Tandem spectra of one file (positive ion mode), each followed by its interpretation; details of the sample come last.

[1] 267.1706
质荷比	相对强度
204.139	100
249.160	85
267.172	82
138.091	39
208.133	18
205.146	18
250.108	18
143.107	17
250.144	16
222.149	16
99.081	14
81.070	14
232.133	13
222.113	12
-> The ion is C14H23N2O3+. Estimated probability 1.00. tR 222 s.
Peaks:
81.070 = C6H9+
99.081 = C6H11O+
138.091 = C8H12NO+
143.107 = C8H15O2+
204.139 = C13H18NO+ (loss of CH5NO2)
205.146 = C13H19NO+•
208.133 = C12H18NO2+ (loss of C2H5NO)
222.113 = C12H16NO3+ (loss of C2H7N)
222.149 = C13H20NO2+ (loss of CH3NO)
232.133 = C14H18NO2+ (loss of H2O + NH3)
249.160 = C14H21N2O2+ (loss of H2O)
250.144 = C14H20NO3+ (loss of NH3)
267.172 = precursor

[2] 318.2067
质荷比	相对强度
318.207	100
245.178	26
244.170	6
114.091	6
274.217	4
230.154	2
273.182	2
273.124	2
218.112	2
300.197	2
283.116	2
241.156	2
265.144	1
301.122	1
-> The ion is C19H28NO3+. Estimated probability 0.99. tR 223 s.
Peaks:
114.091 = C6H12NO+
230.154 = C15H20NO+ (loss of C4H8O2)
244.170 = C16H22NO+ (loss of C3H6O2)
245.178 = C16H23NO+•
274.217 = C18H28NO+ (loss of CO2)
300.197 = C19H26NO2+ (loss of H2O)
318.207 = precursor

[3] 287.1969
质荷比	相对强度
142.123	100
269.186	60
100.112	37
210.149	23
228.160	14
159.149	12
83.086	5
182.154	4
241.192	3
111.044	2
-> Likely formula C14H26N2O4 ([M+H]+, ion C14H27N2O4+). Likely class: Fatty Acyls. Estimated probability 0.96. tR 228 s.
Ranked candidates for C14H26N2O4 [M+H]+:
CC(=O)NCCCCCCNC(=O)CCCCC(=O)O (in silico): 17%
other: 83%
Peaks:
83.086 = C6H11+
100.112 = C6H14N+
142.123 = C8H16NO+
159.149 = C8H19N2O+
182.154 = C11H20NO+
210.149 = C12H20NO2+ (loss of C2H7NO2)
228.160 = C12H22NO3+ (loss of C2H5NO)
269.186 = C14H25N2O3+ (loss of H2O)

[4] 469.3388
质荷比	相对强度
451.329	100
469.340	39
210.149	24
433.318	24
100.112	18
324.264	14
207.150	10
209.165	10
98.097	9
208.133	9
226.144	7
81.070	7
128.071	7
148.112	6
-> Likely formula C24H44N4O5 ([M+H]+, ion C24H45N4O5+). Likely class: Lactams. Estimated probability 0.93. tR 228 s.
Peaks:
81.070 = C6H9+
98.097 = C6H12N+
100.112 = C6H14N+
128.071 = C6H10NO2+
148.112 = C10H14N+
207.150 = C12H19N2O+
208.133 = C12H18NO2+
209.165 = C12H21N2O+
210.149 = C12H20NO2+
226.144 = C12H20NO3+
324.264 = C18H34N3O2+
433.318 = C24H41N4O3+ (loss of 2 H2O)
451.329 = C24H43N4O4+ (loss of H2O)
469.340 = precursor

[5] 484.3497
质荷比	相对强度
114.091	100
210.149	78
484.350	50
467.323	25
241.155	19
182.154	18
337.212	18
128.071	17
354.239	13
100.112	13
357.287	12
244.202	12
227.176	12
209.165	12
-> Likely formula C24H45N5O5 ([M+H]+, ion C24H46N5O5+). Estimated probability 0.98. tR 228 s.
Peaks:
100.112 = C6H14N+
114.091 = C6H12NO+
128.071 = C6H10NO2+
182.154 = C11H20NO+
209.165 = C12H21N2O+
210.149 = C12H20NO2+
227.176 = C12H23N2O2+
241.155 = C12H21N2O3+
244.202 = C12H26N3O2+
337.212 = C18H29N2O4+
354.239 = C18H32N3O4+
357.287 = C18H37N4O3+
467.323 = C24H43N4O5+ (loss of NH3)
484.350 = precursor

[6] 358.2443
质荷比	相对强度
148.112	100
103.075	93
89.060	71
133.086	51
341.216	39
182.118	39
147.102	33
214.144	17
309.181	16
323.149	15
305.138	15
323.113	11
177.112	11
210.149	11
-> The ion is C15H36NO8+. Likely class: Organooxygen compounds. Estimated probability 0.99. tR 232 s.
Peaks:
89.060 = C4H9O2+
103.075 = C5H11O2+
147.102 = C7H15O3+
177.112 = C8H17O4+
182.118 = C10H16NO2+
210.149 = C12H20NO2+

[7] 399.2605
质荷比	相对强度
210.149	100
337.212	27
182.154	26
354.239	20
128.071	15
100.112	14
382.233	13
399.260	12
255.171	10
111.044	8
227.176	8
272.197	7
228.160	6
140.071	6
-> Likely formula C19H34N4O5 ([M+H]+, ion C19H35N4O5+). Likely class: Carboxylic acids and derivatives. Estimated probability 0.89. tR 233 s.
Peaks:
100.112 = C6H14N+
111.044 = C6H7O2+
128.071 = C6H10NO2+
140.071 = C7H10NO2+
182.154 = C11H20NO+
210.149 = C12H20NO2+
227.176 = C12H23N2O2+
228.160 = C12H22NO3+
255.171 = C13H23N2O3+
272.197 = C13H26N3O3+
337.212 = C18H29N2O4+ (loss of CH6N2O)
354.239 = C18H32N3O4+ (loss of CH3NO)
399.260 = precursor

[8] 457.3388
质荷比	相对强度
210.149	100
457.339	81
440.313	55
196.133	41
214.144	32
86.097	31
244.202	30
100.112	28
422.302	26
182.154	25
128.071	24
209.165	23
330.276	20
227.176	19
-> Likely formula C23H44N4O5 ([M+H]+, ion C23H45N4O5+). Estimated probability 0.87. tR 234 s.
Peaks:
86.097 = C5H12N+
100.112 = C6H14N+
128.071 = C6H10NO2+
182.154 = C11H20NO+
196.133 = C11H18NO2+
209.165 = C12H21N2O+
210.149 = C12H20NO2+
214.144 = C11H20NO3+
227.176 = C12H23N2O2+
244.202 = C12H26N3O2+
330.276 = C17H36N3O3+
422.302 = C23H40N3O4+ (loss of H2O + NH3)
440.313 = C23H42N3O5+ (loss of NH3)
457.339 = precursor

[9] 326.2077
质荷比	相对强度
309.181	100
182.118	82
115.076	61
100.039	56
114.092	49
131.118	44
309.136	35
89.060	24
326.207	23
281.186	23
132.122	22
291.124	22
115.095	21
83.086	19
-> The ion is C16H28N3O4+. Likely class: Carboxylic acids and derivatives. Estimated probability 0.98. tR 237 s.
Peaks:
83.086 = C6H11+
100.039 = C4H6NO2+
114.092 = C6H12NO+
115.076 = C6H11O2+
131.118 = C6H15N2O+
182.118 = C10H16NO2+
281.186 = C15H25N2O3+ (loss of CH3NO)
309.181 = C16H25N2O4+ (loss of NH3)
326.207 = precursor

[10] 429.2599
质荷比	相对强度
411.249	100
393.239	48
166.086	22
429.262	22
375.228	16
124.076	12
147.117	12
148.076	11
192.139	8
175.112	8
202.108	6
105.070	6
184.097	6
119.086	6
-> Likely formula C21H36N2O7 ([M+H]+, ion C21H37N2O7+). Estimated probability 0.98. tR 238 s.
Peaks:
105.070 = C8H9+
119.086 = C9H11+
124.076 = C7H10NO+
147.117 = C11H15+
148.076 = C9H10NO+
166.086 = C9H12NO2+
175.112 = C12H15O+
184.097 = C9H14NO3+
192.139 = C12H18NO+
202.108 = C9H16NO4+
375.228 = C21H31N2O4+ (loss of 3 H2O)
393.239 = C21H33N2O5+ (loss of 2 H2O)
411.249 = C21H35N2O6+ (loss of H2O)
429.262 = precursor

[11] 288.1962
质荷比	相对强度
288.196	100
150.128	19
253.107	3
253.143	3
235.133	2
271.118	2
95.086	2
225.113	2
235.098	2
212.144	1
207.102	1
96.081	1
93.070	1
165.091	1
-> The ion is C18H26NO2+. Estimated probability 0.98. tR 244 s.
Peaks:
93.070 = C7H9+
95.086 = C7H11+
96.081 = C6H10N+
150.128 = C10H16N+
165.091 = C10H13O2+
212.144 = C15H18N+ (loss of C3H8O2)
288.196 = precursor

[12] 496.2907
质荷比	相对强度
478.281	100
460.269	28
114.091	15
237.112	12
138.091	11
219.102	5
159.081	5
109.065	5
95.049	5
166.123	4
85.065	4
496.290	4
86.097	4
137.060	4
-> The ion is C26H42NO8+. Estimated probability 1.00. tR 250 s.
Peaks:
85.065 = C5H9O+
86.097 = C5H12N+
95.049 = C6H7O+
109.065 = C7H9O+
114.091 = C6H12NO+
138.091 = C8H12NO+
159.081 = C11H11O+
166.123 = C10H16NO+
219.102 = C13H15O3+
237.112 = C13H17O4+
460.269 = C26H38NO6+ (loss of 2 H2O)
478.281 = C26H40NO7+ (loss of H2O)
496.290 = precursor

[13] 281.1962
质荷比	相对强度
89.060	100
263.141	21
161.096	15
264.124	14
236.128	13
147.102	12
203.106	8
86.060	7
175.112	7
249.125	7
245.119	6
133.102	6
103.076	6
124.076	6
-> Likely formula C13H28O6 ([M+H]+, ion C13H29O6+). Estimated probability 0.95. tR 251 s.
Peaks:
89.060 = C4H9O2+
103.076 = C5H11O2+
147.102 = C7H15O3+

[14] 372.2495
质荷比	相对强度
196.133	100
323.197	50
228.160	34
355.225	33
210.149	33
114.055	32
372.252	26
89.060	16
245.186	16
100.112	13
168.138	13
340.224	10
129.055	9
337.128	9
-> The ion is C18H34N3O5+. Estimated probability 0.99. tR 256 s.
Peaks:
100.112 = C6H14N+
114.055 = C5H8NO2+
129.055 = C6H9O3+
168.138 = C10H18NO+
196.133 = C11H18NO2+
210.149 = C12H20NO2+
228.160 = C12H22NO3+
245.186 = C12H25N2O3+
323.197 = C17H27N2O4+ (loss of CH7NO)
340.224 = C17H30N3O4+ (loss of CH4O)
372.252 = precursor

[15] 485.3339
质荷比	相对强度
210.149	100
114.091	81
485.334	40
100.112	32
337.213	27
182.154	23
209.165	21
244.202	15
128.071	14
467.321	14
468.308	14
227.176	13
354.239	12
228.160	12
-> Likely formula C24H44N4O6 ([M+H]+, ion C24H45N4O6+). Likely class: Fatty Acyls. Estimated probability 0.98. tR 256 s.
Peaks:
100.112 = C6H14N+
114.091 = C6H12NO+
128.071 = C6H10NO2+
182.154 = C11H20NO+
209.165 = C12H21N2O+
210.149 = C12H20NO2+
227.176 = C12H23N2O2+
228.160 = C12H22NO3+
244.202 = C12H26N3O2+
337.213 = C18H29N2O4+
354.239 = C18H32N3O4+
468.308 = C24H42N3O6+ (loss of NH3)
485.334 = precursor

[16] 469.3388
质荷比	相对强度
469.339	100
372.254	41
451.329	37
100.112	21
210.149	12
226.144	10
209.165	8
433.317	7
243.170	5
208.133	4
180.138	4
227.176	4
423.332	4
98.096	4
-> Likely formula C24H44N4O5 ([M+H]+, ion C24H45N4O5+). Estimated probability 0.89. tR 257 s.
Ranked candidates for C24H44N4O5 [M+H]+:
O=C1CCCCC(=O)NCCCC(O)CCNC(=O)CCCCC(=O)NCCCCCCN1 (in silico): 4%
O=C1CCCCC(=O)NCCCCC(O)CNC(=O)CCCCC(=O)NCCCCCCN1 (in silico): 3%
O=C1CCCCC(=O)NCCCCCCNC(=O)C(O)CCCC(=O)NCCCCCCN1 (in silico): 3%
other: 90%
Peaks:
98.096 = C6H12N+
100.112 = C6H14N+
180.138 = C11H18NO+
208.133 = C12H18NO2+
209.165 = C12H21N2O+
210.149 = C12H20NO2+
226.144 = C12H20NO3+
227.176 = C12H23N2O2+
243.170 = C12H23N2O3+
372.254 = C23H34NO3+ (loss of CH11N3O2)
433.317 = C24H41N4O3+ (loss of 2 H2O)
451.329 = C24H43N4O4+ (loss of H2O)
469.339 = precursor

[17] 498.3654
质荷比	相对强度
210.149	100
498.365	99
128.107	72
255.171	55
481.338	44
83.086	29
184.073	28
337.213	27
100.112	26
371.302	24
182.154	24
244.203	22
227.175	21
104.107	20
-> Likely formula C25H47N5O5 ([M+H]+, ion C25H48N5O5+). Estimated probability 0.96. tR 260 s.
Peaks:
83.086 = C6H11+
100.112 = C6H14N+
104.107 = C5H14NO+
128.107 = C7H14NO+
182.154 = C11H20NO+
184.073 = C9H12O4+•
210.149 = C12H20NO2+
227.175 = C12H23N2O2+
244.203 = C12H26N3O2+
255.171 = C13H23N2O3+
337.213 = C18H29N2O4+
371.302 = C19H39N4O3+
481.338 = C25H45N4O5+ (loss of NH3)
498.365 = precursor

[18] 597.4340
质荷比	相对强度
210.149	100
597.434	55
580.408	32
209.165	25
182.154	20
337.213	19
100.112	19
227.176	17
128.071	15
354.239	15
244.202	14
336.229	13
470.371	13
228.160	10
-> Likely formula C30H56N6O6 ([M+H]+, ion C30H57N6O6+). Likely class: Fatty Acyls. Estimated probability 0.95. tR 261 s.
Ranked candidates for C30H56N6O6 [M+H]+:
NC(=O)CCCCC(=O)NCCCCCCNC(=O)CCCCC(=O)NCCCCCCNC(=O)CCCCC(N)=O (in silico): 14%
other: 86%
Peaks:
100.112 = C6H14N+
128.071 = C6H10NO2+
182.154 = C11H20NO+
209.165 = C12H21N2O+
210.149 = C12H20NO2+
227.176 = C12H23N2O2+
228.160 = C12H22NO3+
244.202 = C12H26N3O2+
336.229 = C18H30N3O3+
337.213 = C18H29N2O4+
354.239 = C18H32N3O4+
470.371 = C24H48N5O4+
580.408 = C30H54N5O6+ (loss of NH3)
597.434 = precursor

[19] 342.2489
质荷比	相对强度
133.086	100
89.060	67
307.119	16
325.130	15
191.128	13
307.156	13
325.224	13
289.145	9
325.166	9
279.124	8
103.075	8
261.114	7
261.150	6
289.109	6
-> Likely formula C15H32O7 ([M+NH4]+, ion C15H36NO7+). Likely class: Organooxygen compounds. Estimated probability 0.97. tR 267 s.
Peaks:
89.060 = C4H9O2+
103.075 = C5H11O2+

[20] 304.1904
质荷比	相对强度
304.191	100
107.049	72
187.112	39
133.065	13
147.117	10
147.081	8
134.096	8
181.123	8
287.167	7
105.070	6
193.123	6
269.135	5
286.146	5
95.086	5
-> The ion is C18H26NO3+. Estimated probability 0.99. tR 269 s.
Peaks:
95.086 = C7H11+
105.070 = C8H9+
107.049 = C7H7O+
133.065 = C9H9O+
134.096 = C9H12N+
147.081 = C10H11O+
147.117 = C11H15+
181.123 = C11H17O2+
187.112 = C13H15O+
193.123 = C12H17O2+
304.191 = precursor

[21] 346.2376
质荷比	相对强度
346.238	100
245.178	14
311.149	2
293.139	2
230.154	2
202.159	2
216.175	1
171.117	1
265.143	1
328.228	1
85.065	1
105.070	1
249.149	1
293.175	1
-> Best ion formula, uncertain: C21H32NO3+. Estimated probability 0.72. tR 273 s.
Peaks:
85.065 = C5H9O+
105.070 = C8H9+
171.117 = C13H15+
202.159 = C14H20N+
216.175 = C15H22N+
230.154 = C15H20NO+
245.178 = C16H23NO+•
249.149 = C15H21O3+ (loss of C6H11N)
328.228 = C21H30NO2+ (loss of H2O)
346.238 = precursor

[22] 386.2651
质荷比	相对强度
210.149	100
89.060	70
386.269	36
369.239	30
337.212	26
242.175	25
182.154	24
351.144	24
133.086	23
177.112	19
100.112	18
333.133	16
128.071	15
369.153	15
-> The ion is C19H36N3O5+. Estimated probability 0.91. tR 281 s.
Peaks:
100.112 = C6H14N+
128.071 = C6H10NO2+
182.154 = C11H20NO+
210.149 = C12H20NO2+
242.175 = C13H24NO3+
337.212 = C18H29N2O4+ (loss of CH7NO)
369.239 = C19H33N2O5+ (loss of NH3)
386.269 = precursor

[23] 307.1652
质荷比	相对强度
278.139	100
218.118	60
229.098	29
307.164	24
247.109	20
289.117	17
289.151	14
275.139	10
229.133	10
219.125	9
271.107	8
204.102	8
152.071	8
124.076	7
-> The ion is C16H23N2O4+. Estimated probability 0.97. tR 282 s.
Peaks:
124.076 = C7H10NO+
152.071 = C8H10NO2+
204.102 = C12H14NO2+
218.118 = C13H16NO2+ (loss of C3H7NO2)
229.098 = C13H13N2O2+ (loss of C3H10O2)
229.133 = C14H17N2O+ (loss of C2H6O3)
247.109 = C13H15N2O3+ (loss of C3H8O)
275.139 = C15H19N2O3+ (loss of CH4O)
278.139 = C15H20NO4+ (loss of CH3N)
307.164 = precursor

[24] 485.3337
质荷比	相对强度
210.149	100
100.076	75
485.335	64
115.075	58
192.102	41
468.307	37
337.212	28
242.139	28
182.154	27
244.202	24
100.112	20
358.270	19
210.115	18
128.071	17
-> Likely formula C24H44N4O6 ([M+H]+, ion C24H45N4O6+). Estimated probability 0.99. tR 284 s.
Peaks:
100.076 = C5H10NO+
100.112 = C6H14N+
115.075 = C6H11O2+
128.071 = C6H10NO2+
182.154 = C11H20NO+
192.102 = C11H14NO2+
210.115 = C14H14N2+•
210.149 = C12H20NO2+
242.139 = C12H20NO4+
244.202 = C12H26N3O2+
337.212 = C18H29N2O4+
358.270 = C18H36N3O4+
468.307 = C24H42N3O6+ (loss of NH3)
485.335 = precursor

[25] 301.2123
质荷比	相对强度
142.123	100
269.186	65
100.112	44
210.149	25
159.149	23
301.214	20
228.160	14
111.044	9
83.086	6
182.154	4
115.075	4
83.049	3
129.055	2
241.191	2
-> Likely formula C15H28N2O4 ([M+H]+, ion C15H29N2O4+). Likely class: Fatty Acyls. Estimated probability 1.00. tR 284 s.
Ranked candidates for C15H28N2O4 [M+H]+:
CC(=O)NCCCCCCNC(=O)CCCCCC(=O)O (in silico): 6%
COC(=O)CCCCC(=O)NCCCCCCNC(C)=O (in silico): 6%
other: 88%
Peaks:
83.086 = C6H11+
100.112 = C6H14N+
111.044 = C6H7O2+
142.123 = C8H16NO+
159.149 = C8H19N2O+
182.154 = C11H20NO+
210.149 = C12H20NO2+ (loss of C3H9NO2)
228.160 = C12H22NO3+ (loss of C3H7NO)
269.186 = C14H25N2O3+ (loss of CH4O)
301.214 = precursor

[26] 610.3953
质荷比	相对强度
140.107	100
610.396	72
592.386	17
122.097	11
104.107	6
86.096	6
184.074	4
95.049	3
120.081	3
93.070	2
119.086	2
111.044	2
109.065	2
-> Best ion formula, uncertain: C33H56NO9+. Estimated probability 0.58. tR 289 s.
Peaks:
86.096 = C5H12N+
104.107 = C5H14NO+
122.097 = C8H12N+
140.107 = C8H14NO+
592.386 = C33H54NO8+ (loss of H2O)
610.396 = precursor

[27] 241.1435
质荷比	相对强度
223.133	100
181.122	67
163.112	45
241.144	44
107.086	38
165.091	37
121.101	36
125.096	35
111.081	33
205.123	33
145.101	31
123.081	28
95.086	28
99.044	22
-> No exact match. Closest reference: 2-((1S)-1-Hydroxypentyl)-4-methoxy-2,3-dihydropyran-6-one, CCCCC(O)C1CC(OC)=CC(=O)O1 ([M+H]+ 215.1278), shifted by +26.0157 (+C2H2). Ion C13H21O4+, neutral C13H20O4. The scaffold is a hypothesis. tR 295 s.
Peaks:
95.086 = C7H11+
107.086 = C8H11+
111.081 = C7H11O+
123.081 = C8H11O+
125.096 = C8H13O+
163.112 = C11H15O+ (loss of C2H6O3)
165.091 = C10H13O2+ (loss of C3H8O2)
181.122 = C11H17O2+ (loss of C2H4O2)
205.123 = C13H17O2+ (loss of 2 H2O)
223.133 = C13H19O3+ (loss of H2O)
241.144 = precursor

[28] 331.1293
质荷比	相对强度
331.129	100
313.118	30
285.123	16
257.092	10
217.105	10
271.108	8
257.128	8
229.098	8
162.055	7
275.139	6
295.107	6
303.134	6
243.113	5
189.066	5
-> The ion is C17H19N2O5+. Estimated probability 0.99. tR 295 s.
Peaks:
162.055 = C9H8NO2+
189.066 = C10H9N2O2+
229.098 = C13H13N2O2+
243.113 = C14H15N2O2+ (loss of C3H4O3)
257.092 = C14H13N2O3+ (loss of C3H6O2)
257.128 = C15H17N2O2+ (loss of C2H2O3)
271.108 = C15H15N2O3+ (loss of C2H4O2)
275.139 = C15H19N2O3+ (loss of C2O2)
285.123 = C16H17N2O3+ (loss of CH2O2)
295.107 = C17H15N2O3+ (loss of 2 H2O)
303.134 = C16H19N2O4+ (loss of CO)
313.118 = C17H17N2O4+ (loss of H2O)
331.129 = precursor

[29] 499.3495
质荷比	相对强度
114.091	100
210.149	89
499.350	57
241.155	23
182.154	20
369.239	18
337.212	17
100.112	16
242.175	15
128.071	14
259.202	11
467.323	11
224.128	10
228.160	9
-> Likely formula C25H46N4O6 ([M+H]+, ion C25H47N4O6+). Likely class: Fatty Acyls. Estimated probability 1.00. tR 296 s.
Peaks:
100.112 = C6H14N+
114.091 = C6H12NO+
128.071 = C6H10NO2+
182.154 = C11H20NO+
210.149 = C12H20NO2+
224.128 = C12H18NO3+
228.160 = C12H22NO3+
241.155 = C12H21N2O3+
242.175 = C13H24NO3+
259.202 = C13H27N2O3+
337.212 = C18H29N2O4+
369.239 = C19H33N2O5+
467.323 = C24H43N4O5+ (loss of CH4O)
499.350 = precursor

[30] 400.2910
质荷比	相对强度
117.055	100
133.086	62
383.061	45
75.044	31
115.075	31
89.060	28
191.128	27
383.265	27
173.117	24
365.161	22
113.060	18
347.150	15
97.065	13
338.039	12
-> Likely formula C18H38O8 ([M+NH4]+, ion C18H42NO8+). Estimated probability 0.91. tR 301 s.
Peaks:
75.044 = C3H7O2+
89.060 = C4H9O2+
97.065 = C6H9O+
113.060 = C6H9O2+
115.075 = C6H11O2+
117.055 = C5H9O3+
173.117 = C9H17O3+
191.128 = C9H19O4+
383.265 = C18H39O8+ (loss of NH3)

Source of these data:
Source given for the study: Ocean Environmental Samples
Instrument: Q Exactive
Study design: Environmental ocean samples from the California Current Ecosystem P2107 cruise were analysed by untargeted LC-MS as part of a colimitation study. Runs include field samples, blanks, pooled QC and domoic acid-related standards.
Method: Q Exactive
Dataset: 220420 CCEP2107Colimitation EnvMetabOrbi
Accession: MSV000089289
